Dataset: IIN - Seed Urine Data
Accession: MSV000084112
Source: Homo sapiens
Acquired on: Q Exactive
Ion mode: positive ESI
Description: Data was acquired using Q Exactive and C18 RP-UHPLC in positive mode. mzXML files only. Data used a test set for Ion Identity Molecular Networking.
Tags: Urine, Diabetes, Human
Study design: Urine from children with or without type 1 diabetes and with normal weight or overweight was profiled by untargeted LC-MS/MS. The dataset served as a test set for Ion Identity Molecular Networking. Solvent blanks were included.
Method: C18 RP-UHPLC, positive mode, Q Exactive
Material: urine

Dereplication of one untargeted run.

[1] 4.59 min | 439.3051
55.055 20 C4H7+
57.070 39 C4H9+
67.055 23 C5H7+
69.070 79 C5H9+
71.086 17 C5H11+
81.070 90 C6H9+
83.086 65 C6H11+
85.065 45 C5H9O+
91.054 12 C7H7+
93.070 17 C7H9+
95.085 100 C7H11+
97.101 63 C7H13+
99.080 13
105.070 17
107.086 32 C8H11+
109.101 78 C8H13+
111.117 49 C8H15+
119.085 15 C9H11+
121.101 27 C9H13+
123.117 53 C9H15+
125.133 24
131.086 14 C10H11+
135.080 12
135.117 19 C10H15+
137.132 38 C10H17+
145.101 14 C11H13+
147.117 15 C11H15+
149.133 19 C11H17+
151.148 16 C11H19+
161.132 14 C12H17+
163.148 17
165.164 12 C12H21+
173.133 15 C13H17+
193.085 25
261.258 12
403.284 12 C25H39O4+
Best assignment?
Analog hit: FA 20:2;O | [M+H-H2O]+ | delta +132.0423 | +C5H8O4. That gives C25H43O6+. The link is tentative.

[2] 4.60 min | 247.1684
61.040 16
67.055 13 C5H7+
79.054 15 C6H7+
81.070 21 C6H9+
84.960 20
91.054 58 C7H7+
93.070 17 C7H9+
95.086 14 C7H11+
105.070 25 C8H9+
107.085 13 C8H11+
117.070 16 C9H9+
119.086 25 C9H11+
121.101 8 C9H13+
124.087 27
129.066 34
131.086 23 C10H11+
133.101 35 C10H13+
135.007 13
144.992 24
145.101 34 C11H13+
147.117 19 C11H15+
159.117 21 C12H15+
163.003 69
169.101 18 C13H13+
173.096 13 C12H13O+
185.133 19 C14H17+
187.112 15 C13H15O+
187.148 70 C14H19+
188.152 7
201.127 13 C14H17O+
201.164 12 C15H21+
205.123 11 C13H17O2+
211.149 23 C16H19+
229.159 28 C16H21O+
230.139 7
247.169 100 precursor
What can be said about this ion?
Composition C16H23O2+; not identified further.

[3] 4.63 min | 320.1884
55.018 4 C3H3O+
55.055 17 C4H7+
57.070 11 C4H9+
67.055 12 C5H7+
69.070 28 C5H9+
71.086 8 C5H11+
77.006 9 C2H5OS+
81.070 43 C6H9+
83.086 46 C6H11+
85.101 4 C6H13+
93.070 20 C7H9+
94.032 7 C2H8NOS+
95.085 31 C7H11+
97.065 16 C6H9O+
97.101 33 C7H13+
107.085 42 C8H11+
109.101 21 C8H13+
111.080 15 C7H11O+
121.101 33 C9H13+
123.117 22 C9H15+
125.060 11 C7H9O2+
125.096 17 C8H13O+
133.101 4 C10H13+
135.080 11 C9H11O+
135.116 16 C10H15+
137.096 13 C9H13O+
143.094 13
149.133 8 C11H17+
163.148 100 C12H19+
164.152 7
171.120 28 C10H19S+
181.159 84 C12H21O+
199.169 25 C12H23O2+
303.162 46 C15H27O4S+
303.233 8
320.188 13 precursor
Annotation?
Ion C15H30NO4S+, likely [M+H]+ of C15H29NO4S; structure open. Class: Carboxylic acids and derivatives.
Structure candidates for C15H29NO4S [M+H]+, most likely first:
  CCCCCCCCCC(CC(=O)O)SCC(N)C(=O)O (in silico) (18%)
  other (82%)
